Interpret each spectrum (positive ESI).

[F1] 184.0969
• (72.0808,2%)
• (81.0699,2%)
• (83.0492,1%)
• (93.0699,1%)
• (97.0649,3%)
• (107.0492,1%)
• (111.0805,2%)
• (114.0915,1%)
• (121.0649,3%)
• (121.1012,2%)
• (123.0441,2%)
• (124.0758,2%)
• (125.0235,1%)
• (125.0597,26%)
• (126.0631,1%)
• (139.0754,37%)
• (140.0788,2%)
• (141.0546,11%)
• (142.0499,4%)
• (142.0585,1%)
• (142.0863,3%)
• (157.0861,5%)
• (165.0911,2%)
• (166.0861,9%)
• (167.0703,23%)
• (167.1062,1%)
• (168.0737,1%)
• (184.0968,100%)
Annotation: C9H14NO3+; most likely C9H13NO3 as [M+H]+. No structure assigned. It comes off at 5.4 min.
Peaks:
- 72.0808 C4H10N+
- 81.0699 C6H9+
- 97.0649 C6H9O+
- 111.0805 C7H11O+
- 121.0649 C8H9O+
- 123.0441 C7H7O2+
- 124.0758 C7H10NO+
- 125.0597 C7H9O2+
- 139.0754 C8H11O2+
- 141.0546 C7H9O3+
- 142.0499 C6H8NO3+
- 142.0863 C7H12NO2+
- 157.0861 C8H13O3+
- 166.0861 C9H12NO2+
- 167.0703 C9H11O3+
- 184.0968 C9H14NO3+ (precursor)
Ranked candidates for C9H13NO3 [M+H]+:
- 3-Aipta, CC(=O)C1=C(O)C(C(C)C)NC1=O 0.15
- something else 0.85

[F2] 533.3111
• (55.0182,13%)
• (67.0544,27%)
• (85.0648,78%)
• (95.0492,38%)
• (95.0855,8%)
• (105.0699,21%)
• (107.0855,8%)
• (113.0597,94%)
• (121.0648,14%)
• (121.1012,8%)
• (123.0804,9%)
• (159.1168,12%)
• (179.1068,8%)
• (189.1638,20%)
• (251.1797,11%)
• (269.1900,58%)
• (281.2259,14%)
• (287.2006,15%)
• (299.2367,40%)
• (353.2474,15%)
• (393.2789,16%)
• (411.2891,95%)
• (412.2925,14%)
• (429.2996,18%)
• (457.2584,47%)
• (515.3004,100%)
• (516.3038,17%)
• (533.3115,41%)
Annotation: Composition C30H45O8+; not identified further. It comes off at 5.4 min.
Peaks:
- 55.0182 C3H3O+
- 67.0544 C5H7+
- 85.0648 C5H9O+
- 95.0492 C6H7O+
- 95.0855 C7H11+
- 105.0699 C8H9+
- 107.0855 C8H11+
- 113.0597 C6H9O2+
- 121.0648 C8H9O+
- 121.1012 C9H13+
- 123.0804 C8H11O+
- 159.1168 C12H15+
- 179.1068 C11H15O2+
- 189.1638 C14H21+
- 251.1797 C19H23+
- 269.1900 C19H25O+
- 281.2259 C21H29+
- 287.2006 C19H27O2+
- 299.2367 C21H31O+
- 353.2474 C24H33O2+
- 393.2789 C27H37O2+
- 411.2891 C27H39O3+
- 429.2996 C27H41O4+
- 457.2584 C27H37O6+
- 515.3004 C30H43O7+
- 533.3115 C30H45O8+ (precursor)

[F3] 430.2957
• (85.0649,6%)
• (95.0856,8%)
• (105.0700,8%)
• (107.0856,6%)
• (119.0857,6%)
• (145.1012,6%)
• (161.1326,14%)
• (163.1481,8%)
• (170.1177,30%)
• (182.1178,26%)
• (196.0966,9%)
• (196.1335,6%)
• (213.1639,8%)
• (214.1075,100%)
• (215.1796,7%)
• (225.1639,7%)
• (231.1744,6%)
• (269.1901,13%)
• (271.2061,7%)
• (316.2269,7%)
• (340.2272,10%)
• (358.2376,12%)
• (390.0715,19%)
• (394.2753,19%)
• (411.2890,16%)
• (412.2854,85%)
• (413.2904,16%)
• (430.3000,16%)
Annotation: [M+H]+ of C26H39NO4; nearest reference C1(C)CC(C)CC2C=CC(C3(C)OC3C)C(C(=O)c3c(O)c(C(C)CC)n(C)c3O)C12, or a close isomer. It comes off at 5.6 min.
Peaks:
- 95.0856 C7H11+
- 105.0700 C8H9+
- 107.0856 C8H11+
- 119.0857 C9H11+
- 145.1012 C11H13+
- 161.1326 C12H17+
- 163.1481 C12H19+
- 170.1177 C9H16NO2+
- 182.1178 C10H16NO2+
- 196.0966 C10H14NO3+
- 196.1335 C11H18NO2+
- 213.1639 C16H21+
- 214.1075 C10H16NO4+
- 215.1796 C16H23+
- 225.1639 C17H21+
- 231.1744 C16H23O+
- 316.2269 C20H30NO2+
- 340.2272 C22H30NO2+
- 358.2376 C22H32NO3+
- 394.2753 C26H36NO2+
- 412.2854 C26H38NO3+
- 430.3000 C26H40NO4+ (precursor)

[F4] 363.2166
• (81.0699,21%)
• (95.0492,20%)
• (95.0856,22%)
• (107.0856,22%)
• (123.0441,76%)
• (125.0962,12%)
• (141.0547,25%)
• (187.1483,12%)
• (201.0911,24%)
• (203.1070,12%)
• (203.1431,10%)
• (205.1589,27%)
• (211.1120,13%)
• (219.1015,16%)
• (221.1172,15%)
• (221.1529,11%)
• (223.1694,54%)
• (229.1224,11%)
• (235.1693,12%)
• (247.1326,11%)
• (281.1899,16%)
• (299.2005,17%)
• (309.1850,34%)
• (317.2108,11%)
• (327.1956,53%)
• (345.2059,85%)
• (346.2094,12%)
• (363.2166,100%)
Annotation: Composition C21H31O5+; not identified further. Class: Prenol lipids. It comes off at 5.4 min.
Peaks:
- 81.0699 C6H9+
- 95.0492 C6H7O+
- 95.0856 C7H11+
- 107.0856 C8H11+
- 123.0441 C7H7O2+
- 125.0962 C8H13O+
- 141.0547 C7H9O3+
- 187.1483 C14H19+
- 201.0911 C13H13O2+
- 203.1070 C13H15O2+
- 203.1431 C14H19O+
- 205.1589 C14H21O+
- 219.1015 C13H15O3+
- 221.1172 C13H17O3+
- 221.1529 C14H21O2+
- 223.1694 C14H23O2+
- 229.1224 C15H17O2+
- 235.1693 C15H23O2+
- 247.1326 C15H19O3+
- 281.1899 C20H25O+
- 299.2005 C20H27O2+
- 309.1850 C21H25O2+
- 317.2108 C20H29O3+
- 327.1956 C21H27O3+
- 345.2059 C21H29O4+
- 363.2166 C21H31O5+ (precursor)

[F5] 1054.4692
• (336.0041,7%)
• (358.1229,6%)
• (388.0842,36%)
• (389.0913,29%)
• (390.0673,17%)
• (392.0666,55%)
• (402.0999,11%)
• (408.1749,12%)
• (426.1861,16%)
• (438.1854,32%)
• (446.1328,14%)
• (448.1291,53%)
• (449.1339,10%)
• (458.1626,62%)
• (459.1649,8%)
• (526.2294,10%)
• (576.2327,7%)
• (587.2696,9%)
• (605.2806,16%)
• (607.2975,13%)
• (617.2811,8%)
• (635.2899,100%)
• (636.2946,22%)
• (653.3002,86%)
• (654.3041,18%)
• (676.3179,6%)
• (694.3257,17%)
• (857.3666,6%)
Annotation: No confident match or formula. It comes off at 5.3 min.

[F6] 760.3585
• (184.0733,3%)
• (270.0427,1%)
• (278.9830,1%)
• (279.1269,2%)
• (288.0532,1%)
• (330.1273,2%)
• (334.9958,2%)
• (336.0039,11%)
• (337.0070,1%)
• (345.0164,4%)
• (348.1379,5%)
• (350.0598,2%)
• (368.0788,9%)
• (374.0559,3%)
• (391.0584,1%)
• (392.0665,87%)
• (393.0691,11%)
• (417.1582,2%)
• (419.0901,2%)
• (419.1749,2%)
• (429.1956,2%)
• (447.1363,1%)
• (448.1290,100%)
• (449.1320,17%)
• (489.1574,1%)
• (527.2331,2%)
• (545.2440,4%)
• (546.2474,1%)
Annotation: No annotation. It comes off at 5.4 min.

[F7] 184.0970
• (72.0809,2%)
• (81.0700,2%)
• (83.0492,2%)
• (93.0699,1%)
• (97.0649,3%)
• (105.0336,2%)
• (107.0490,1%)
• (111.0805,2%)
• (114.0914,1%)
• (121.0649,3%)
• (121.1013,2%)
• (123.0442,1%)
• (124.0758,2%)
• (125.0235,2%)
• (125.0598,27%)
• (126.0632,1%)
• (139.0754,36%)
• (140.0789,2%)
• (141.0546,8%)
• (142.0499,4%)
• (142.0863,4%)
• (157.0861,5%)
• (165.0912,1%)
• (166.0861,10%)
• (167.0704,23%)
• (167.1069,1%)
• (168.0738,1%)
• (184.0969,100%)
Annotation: C9H14NO3+; most likely C9H13NO3 as [M+H]+. No structure assigned. It comes off at 5.6 min.
Peaks:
- 72.0809 C4H10N+
- 81.0700 C6H9+
- 83.0492 C5H7O+
- 97.0649 C6H9O+
- 105.0336 C7H5O+
- 111.0805 C7H11O+
- 121.0649 C8H9O+
- 124.0758 C7H10NO+
- 125.0235 C6H5O3+
- 125.0598 C7H9O2+
- 139.0754 C8H11O2+
- 141.0546 C7H9O3+
- 142.0499 C6H8NO3+
- 142.0863 C7H12NO2+
- 157.0861 C8H13O3+
- 166.0861 C9H12NO2+
- 167.0704 C9H11O3+
- 184.0969 C9H14NO3+ (precursor)
Ranked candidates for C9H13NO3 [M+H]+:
- 3-Aipta, CC(=O)C1=C(O)C(C(C)C)NC1=O 0.15
- something else 0.85

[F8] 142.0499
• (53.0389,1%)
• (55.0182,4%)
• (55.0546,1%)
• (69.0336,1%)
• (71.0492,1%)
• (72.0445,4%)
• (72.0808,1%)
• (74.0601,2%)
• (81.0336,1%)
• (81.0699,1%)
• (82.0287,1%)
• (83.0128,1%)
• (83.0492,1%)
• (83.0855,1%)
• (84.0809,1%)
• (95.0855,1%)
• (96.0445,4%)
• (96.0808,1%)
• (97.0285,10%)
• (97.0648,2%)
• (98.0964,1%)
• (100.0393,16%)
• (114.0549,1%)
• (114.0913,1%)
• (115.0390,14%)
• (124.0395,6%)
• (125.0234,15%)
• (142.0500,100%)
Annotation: C6H8NO3+; most likely C6H7NO3 as [M+H]+. No structure assigned. It comes off at 5.5 min.
Peaks:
- 53.0389 C4H5+
- 55.0182 C3H3O+
- 55.0546 C4H7+
- 69.0336 C4H5O+
- 71.0492 C4H7O+
- 72.0445 C3H6NO+
- 81.0336 C5H5O+
- 82.0287 C4H4NO+
- 83.0128 C4H3O2+
- 83.0492 C5H7O+
- 96.0445 C5H6NO+
- 97.0285 C5H5O2+
- 100.0393 C4H6NO2+
- 114.0549 C5H8NO2+
- 115.0390 C5H7O3+
- 124.0395 C6H6NO2+
- 125.0234 C6H5O3+
- 142.0500 C6H8NO3+ (precursor)
Ranked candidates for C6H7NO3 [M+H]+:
- azepane-2,4,5-trione, O=C1CC(=O)C(=O)CCN1 0.06
- 4-acetyl-3-hydroxy-1,2-dihydropyrrol-5-one, CC(=O)C1=C(O)CNC1=O 0.04
- 4-hydroxy-6-oxo-2,3-dihydro-1H-pyridine-5-carbaldehyde, O=CC1=C(O)CCNC1=O 0.03
- 3-acetyl-4-hydroxy-1,2-dihydropyrrol-5-one, CC(=O)C1=C(O)C(=O)NC1 0.03
- something else 0.84

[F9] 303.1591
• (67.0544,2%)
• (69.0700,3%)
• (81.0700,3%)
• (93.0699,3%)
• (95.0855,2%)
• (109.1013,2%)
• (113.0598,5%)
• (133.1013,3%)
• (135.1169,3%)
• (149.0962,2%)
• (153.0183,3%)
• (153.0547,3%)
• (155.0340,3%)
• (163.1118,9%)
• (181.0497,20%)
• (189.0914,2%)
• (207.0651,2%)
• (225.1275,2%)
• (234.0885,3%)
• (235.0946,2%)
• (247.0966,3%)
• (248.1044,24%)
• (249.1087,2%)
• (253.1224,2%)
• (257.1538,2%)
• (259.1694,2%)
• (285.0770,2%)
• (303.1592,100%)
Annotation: Composition C18H23O4+; not identified further. It comes off at 5.6 min.
Peaks:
- 67.0544 C5H7+
- 69.0700 C5H9+
- 81.0700 C6H9+
- 93.0699 C7H9+
- 95.0855 C7H11+
- 109.1013 C8H13+
- 113.0598 C6H9O2+
- 133.1013 C10H13+
- 135.1169 C10H15+
- 149.0962 C10H13O+
- 153.0183 C7H5O4+
- 153.0547 C8H9O3+
- 155.0340 C7H7O4+
- 163.1118 C11H15O+
- 181.0497 C9H9O4+
- 189.0914 C12H13O2+
- 207.0651 C11H11O4+
- 225.1275 C16H17O+
- 234.0885 C13H14O4+•
- 247.0966 C14H15O4+
- 248.1044 C14H16O4+•
- 253.1224 C17H17O2+
- 257.1538 C17H21O2+
- 259.1694 C17H23O2+
- 303.1592 C18H23O4+ (precursor)

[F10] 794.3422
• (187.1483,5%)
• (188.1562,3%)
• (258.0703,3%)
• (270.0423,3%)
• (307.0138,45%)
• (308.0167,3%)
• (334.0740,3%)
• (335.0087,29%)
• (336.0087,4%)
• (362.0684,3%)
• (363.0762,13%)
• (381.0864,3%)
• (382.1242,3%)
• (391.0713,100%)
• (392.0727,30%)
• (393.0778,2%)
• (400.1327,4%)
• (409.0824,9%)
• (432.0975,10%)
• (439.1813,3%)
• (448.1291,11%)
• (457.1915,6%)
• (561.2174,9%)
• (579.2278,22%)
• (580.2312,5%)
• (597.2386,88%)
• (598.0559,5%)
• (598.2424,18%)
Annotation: Unassigned. It comes off at 5.4 min.

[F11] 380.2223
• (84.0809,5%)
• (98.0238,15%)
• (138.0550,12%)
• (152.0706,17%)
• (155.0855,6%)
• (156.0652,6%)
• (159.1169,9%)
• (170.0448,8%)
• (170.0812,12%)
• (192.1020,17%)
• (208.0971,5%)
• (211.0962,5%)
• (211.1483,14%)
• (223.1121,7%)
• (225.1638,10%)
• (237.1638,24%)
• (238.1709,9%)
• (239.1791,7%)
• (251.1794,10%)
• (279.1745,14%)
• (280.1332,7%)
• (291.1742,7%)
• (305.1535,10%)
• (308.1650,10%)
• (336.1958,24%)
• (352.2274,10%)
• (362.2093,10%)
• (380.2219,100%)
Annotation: Composition C24H30NO3+; not identified further. It comes off at 5.6 min.
Peaks:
- 84.0809 C5H10N+
- 98.0238 C4H4NO2+
- 138.0550 C7H8NO2+
- 152.0706 C8H10NO2+
- 155.0855 C12H11+
- 156.0652 C7H10NO3+
- 159.1169 C12H15+
- 170.0812 C8H12NO3+
- 192.1020 C11H14NO2+
- 208.0971 C11H14NO3+
- 211.1483 C16H19+
- 223.1121 C16H15O+
- 225.1638 C17H21+
- 237.1638 C18H21+
- 238.1709 C18H22+•
- 239.1791 C18H23+
- 251.1794 C19H23+
- 279.1745 C20H23O+
- 280.1332 C18H18NO2+
- 291.1742 C21H23O+
- 305.1535 C21H21O2+
- 308.1650 C20H22NO2+
- 336.1958 C22H26NO2+
- 352.2274 C23H30NO2+
- 380.2219 C24H30NO3+ (precursor)

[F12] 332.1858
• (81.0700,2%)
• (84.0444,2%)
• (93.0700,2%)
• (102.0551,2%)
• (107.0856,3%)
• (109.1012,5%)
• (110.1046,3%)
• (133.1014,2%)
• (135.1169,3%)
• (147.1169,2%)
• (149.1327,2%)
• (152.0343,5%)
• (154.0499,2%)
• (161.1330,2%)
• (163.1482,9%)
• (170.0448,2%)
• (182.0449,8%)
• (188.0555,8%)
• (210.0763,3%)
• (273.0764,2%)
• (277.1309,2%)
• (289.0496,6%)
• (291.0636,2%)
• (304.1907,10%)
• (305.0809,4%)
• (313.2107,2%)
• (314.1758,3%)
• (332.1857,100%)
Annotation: Composition C19H26NO4+; not identified further. It comes off at 5.4 min.
Peaks:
- 81.0700 C6H9+
- 84.0444 C4H6NO+
- 93.0700 C7H9+
- 102.0551 C4H8NO2+
- 107.0856 C8H11+
- 109.1012 C8H13+
- 133.1014 C10H13+
- 135.1169 C10H15+
- 147.1169 C11H15+
- 149.1327 C11H17+
- 152.0343 C7H6NO3+
- 154.0499 C7H8NO3+
- 161.1330 C12H17+
- 163.1482 C12H19+
- 170.0448 C7H8NO4+
- 182.0449 C8H8NO4+
- 210.0763 C10H12NO4+
- 277.1309 C15H19NO4+•
- 304.1907 C18H26NO3+
- 314.1758 C19H24NO3+
- 332.1857 C19H26NO4+ (precursor)

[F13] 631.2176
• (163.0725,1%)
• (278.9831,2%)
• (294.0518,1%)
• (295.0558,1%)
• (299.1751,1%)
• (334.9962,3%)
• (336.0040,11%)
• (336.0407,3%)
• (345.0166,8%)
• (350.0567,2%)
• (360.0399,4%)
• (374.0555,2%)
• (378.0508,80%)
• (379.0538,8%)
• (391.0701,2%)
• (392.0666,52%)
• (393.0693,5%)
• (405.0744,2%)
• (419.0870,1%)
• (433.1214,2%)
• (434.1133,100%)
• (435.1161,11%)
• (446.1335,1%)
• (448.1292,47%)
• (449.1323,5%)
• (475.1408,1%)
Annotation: Not annotated. It comes off at 5.3 min.

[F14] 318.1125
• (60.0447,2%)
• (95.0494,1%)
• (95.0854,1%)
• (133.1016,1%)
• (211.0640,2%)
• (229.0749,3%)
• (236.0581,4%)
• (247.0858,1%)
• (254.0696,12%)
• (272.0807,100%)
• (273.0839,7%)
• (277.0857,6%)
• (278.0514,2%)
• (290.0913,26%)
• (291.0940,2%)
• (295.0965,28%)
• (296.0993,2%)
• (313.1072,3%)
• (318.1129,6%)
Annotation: Not annotated. It comes off at 5.4 min.

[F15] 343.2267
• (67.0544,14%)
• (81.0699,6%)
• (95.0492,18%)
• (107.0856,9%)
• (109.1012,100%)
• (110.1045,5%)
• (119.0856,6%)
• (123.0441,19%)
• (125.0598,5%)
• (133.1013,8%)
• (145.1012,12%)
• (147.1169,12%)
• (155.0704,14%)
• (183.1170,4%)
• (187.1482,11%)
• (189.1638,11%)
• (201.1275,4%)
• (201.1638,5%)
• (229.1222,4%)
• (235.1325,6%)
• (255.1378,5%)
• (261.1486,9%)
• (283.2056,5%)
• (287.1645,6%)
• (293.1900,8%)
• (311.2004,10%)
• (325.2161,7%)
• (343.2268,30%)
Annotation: Composition C22H31O3+; not identified further. Class: Prenol lipids. It comes off at 5.5 min.
Peaks:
- 67.0544 C5H7+
- 81.0699 C6H9+
- 95.0492 C6H7O+
- 107.0856 C8H11+
- 109.1012 C8H13+
- 119.0856 C9H11+
- 123.0441 C7H7O2+
- 125.0598 C7H9O2+
- 133.1013 C10H13+
- 145.1012 C11H13+
- 147.1169 C11H15+
- 155.0704 C8H11O3+
- 183.1170 C14H15+
- 187.1482 C14H19+
- 189.1638 C14H21+
- 201.1275 C14H17O+
- 201.1638 C15H21+
- 229.1222 C15H17O2+
- 235.1325 C14H19O3+
- 255.1378 C17H19O2+
- 261.1486 C16H21O3+
- 283.2056 C20H27O+
- 287.1645 C18H23O3+
- 293.1900 C21H25O+
- 311.2004 C21H27O2+
- 325.2161 C22H29O2+
- 343.2268 C22H31O3+ (precursor)

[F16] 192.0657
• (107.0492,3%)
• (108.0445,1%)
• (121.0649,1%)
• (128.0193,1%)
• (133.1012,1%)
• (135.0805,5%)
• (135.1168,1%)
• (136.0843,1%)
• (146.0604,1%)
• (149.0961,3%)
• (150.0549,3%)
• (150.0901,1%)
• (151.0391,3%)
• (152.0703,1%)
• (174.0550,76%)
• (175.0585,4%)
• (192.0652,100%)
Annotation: Composition C10H10NO3+; not identified further. It comes off at 5.5 min.
Peaks:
- 174.0550 C10H8NO2+
- 192.0652 C10H10NO3+ (precursor)

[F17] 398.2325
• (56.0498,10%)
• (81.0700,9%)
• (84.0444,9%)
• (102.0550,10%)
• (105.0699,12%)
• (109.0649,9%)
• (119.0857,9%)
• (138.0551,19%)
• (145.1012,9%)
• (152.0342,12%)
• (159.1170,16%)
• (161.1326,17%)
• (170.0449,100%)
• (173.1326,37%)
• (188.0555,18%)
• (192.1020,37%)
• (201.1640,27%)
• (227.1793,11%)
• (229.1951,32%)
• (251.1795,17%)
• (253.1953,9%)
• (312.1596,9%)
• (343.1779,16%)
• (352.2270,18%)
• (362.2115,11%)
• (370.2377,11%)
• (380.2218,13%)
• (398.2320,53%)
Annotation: Composition C24H32NO4+; not identified further. It comes off at 5.4 min.
Peaks:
- 56.0498 C3H6N+
- 81.0700 C6H9+
- 84.0444 C4H6NO+
- 102.0550 C4H8NO2+
- 105.0699 C8H9+
- 109.0649 C7H9O+
- 119.0857 C9H11+
- 138.0551 C7H8NO2+
- 145.1012 C11H13+
- 152.0342 C7H6NO3+
- 159.1170 C12H15+
- 161.1326 C12H17+
- 170.0449 C7H8NO4+
- 173.1326 C13H17+
- 192.1020 C11H14NO2+
- 201.1640 C15H21+
- 227.1793 C17H23+
- 229.1951 C17H25+
- 251.1795 C19H23+
- 253.1953 C19H25+
- 312.1596 C19H22NO3+
- 343.1779 C20H25NO4+•
- 352.2270 C23H30NO2+
- 362.2115 C24H28NO2+
- 370.2377 C23H32NO3+
- 380.2218 C24H30NO3+
- 398.2320 C24H32NO4+ (precursor)

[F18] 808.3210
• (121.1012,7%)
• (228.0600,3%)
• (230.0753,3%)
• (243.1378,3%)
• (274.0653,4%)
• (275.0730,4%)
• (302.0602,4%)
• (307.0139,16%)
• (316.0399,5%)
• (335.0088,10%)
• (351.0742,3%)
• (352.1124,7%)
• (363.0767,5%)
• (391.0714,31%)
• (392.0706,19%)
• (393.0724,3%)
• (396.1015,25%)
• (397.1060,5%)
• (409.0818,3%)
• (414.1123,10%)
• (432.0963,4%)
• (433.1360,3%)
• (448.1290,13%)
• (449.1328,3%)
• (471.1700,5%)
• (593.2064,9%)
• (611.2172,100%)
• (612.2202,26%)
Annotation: Unassigned. It comes off at 5.3 min.

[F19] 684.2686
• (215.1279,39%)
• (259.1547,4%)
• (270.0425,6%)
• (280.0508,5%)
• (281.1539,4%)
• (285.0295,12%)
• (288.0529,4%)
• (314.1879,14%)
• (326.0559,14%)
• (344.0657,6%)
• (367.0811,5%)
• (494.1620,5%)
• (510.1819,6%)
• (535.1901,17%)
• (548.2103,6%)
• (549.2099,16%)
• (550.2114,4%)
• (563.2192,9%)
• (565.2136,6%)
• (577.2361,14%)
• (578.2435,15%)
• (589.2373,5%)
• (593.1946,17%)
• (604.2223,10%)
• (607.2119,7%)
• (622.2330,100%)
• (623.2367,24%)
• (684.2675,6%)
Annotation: Level 4: C34H35FN9O6+. It comes off at 5.3 min.
Peaks:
- 215.1279 C11H19O4+
- 288.0529 C12H7FN5O3+
- 314.1879 C15H25FN3O3+
- 535.1901 C30H24FN6O3+
- 548.2103 C32H27FN5O3+
- 549.2099 C25H27N9O6+•
- 563.2192 C32H28FN6O3+
- 577.2361 C33H30FN6O3+
- 578.2435 C31H29FN9O2+
- 593.1946 C32H26FN6O5+
- 604.2223 C32H27FN9O3+
- 607.2119 C33H28FN6O5+
- 622.2330 C32H29FN9O4+
- 684.2675 C34H35FN9O6+ (precursor)

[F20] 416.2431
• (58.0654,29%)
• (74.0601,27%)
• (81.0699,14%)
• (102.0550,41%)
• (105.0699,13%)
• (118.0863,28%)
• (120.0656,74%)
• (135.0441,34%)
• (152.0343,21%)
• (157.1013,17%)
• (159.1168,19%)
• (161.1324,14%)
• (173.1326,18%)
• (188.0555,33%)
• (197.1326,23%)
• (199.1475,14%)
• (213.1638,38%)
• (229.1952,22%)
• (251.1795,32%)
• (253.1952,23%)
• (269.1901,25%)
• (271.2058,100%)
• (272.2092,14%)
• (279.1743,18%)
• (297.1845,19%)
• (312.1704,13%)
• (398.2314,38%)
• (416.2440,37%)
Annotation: Composition C24H34NO5+; not identified further. It comes off at 5.4 min.
Peaks:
- 58.0654 C3H8N+
- 74.0601 C3H8NO+
- 81.0699 C6H9+
- 102.0550 C4H8NO2+
- 105.0699 C8H9+
- 118.0863 C5H12NO2+
- 120.0656 C4H10NO3+
- 135.0441 C8H7O2+
- 152.0343 C7H6NO3+
- 157.1013 C12H13+
- 159.1168 C12H15+
- 161.1324 C12H17+
- 173.1326 C13H17+
- 188.0555 C7H10NO5+
- 197.1326 C15H17+
- 199.1475 C15H19+
- 213.1638 C16H21+
- 229.1952 C17H25+
- 251.1795 C19H23+
- 253.1952 C19H25+
- 269.1901 C19H25O+
- 271.2058 C19H27O+
- 279.1743 C20H23O+
- 297.1845 C20H25O2+
- 398.2314 C24H32NO4+
- 416.2440 C24H34NO5+ (precursor)

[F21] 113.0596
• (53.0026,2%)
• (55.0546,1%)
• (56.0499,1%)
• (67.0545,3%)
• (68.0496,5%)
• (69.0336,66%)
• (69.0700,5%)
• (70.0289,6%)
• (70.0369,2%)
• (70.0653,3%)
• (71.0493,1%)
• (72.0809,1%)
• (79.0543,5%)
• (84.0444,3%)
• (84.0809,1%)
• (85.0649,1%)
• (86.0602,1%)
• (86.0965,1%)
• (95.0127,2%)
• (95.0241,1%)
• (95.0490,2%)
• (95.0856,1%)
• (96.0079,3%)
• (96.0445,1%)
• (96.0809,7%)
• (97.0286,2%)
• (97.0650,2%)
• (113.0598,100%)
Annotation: Composition C6H9O2+; not identified further. May be an in-source fragment. It comes off at 5.5 min.
Peaks:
- 67.0545 C5H7+
- 69.0336 C4H5O+
- 69.0700 C5H9+
- 113.0598 C6H9O2+ (precursor)

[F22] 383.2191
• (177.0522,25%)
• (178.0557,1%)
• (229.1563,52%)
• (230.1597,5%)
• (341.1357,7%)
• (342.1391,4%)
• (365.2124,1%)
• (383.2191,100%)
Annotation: C22H32NaO4+; most likely C22H32O4 as [M+Na]+. No structure assigned. Class: Prenol lipids. It comes off at 5.6 min.
Peaks:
- 177.0522 C8H10NaO3+
- 229.1563 C14H22NaO+
- 383.2191 C22H32NaO4+ (precursor)

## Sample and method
Organism: Alternaria
Mass spectrometer: Q Exactive
Study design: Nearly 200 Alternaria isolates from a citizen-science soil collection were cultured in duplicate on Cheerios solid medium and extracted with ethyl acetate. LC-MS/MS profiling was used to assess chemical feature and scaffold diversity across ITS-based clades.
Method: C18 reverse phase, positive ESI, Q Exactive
Extract: ethyl acetate
Material: fungal culture extract
Time: 3 weeks
Data set: Chemical and Genetic Fungal Diversity
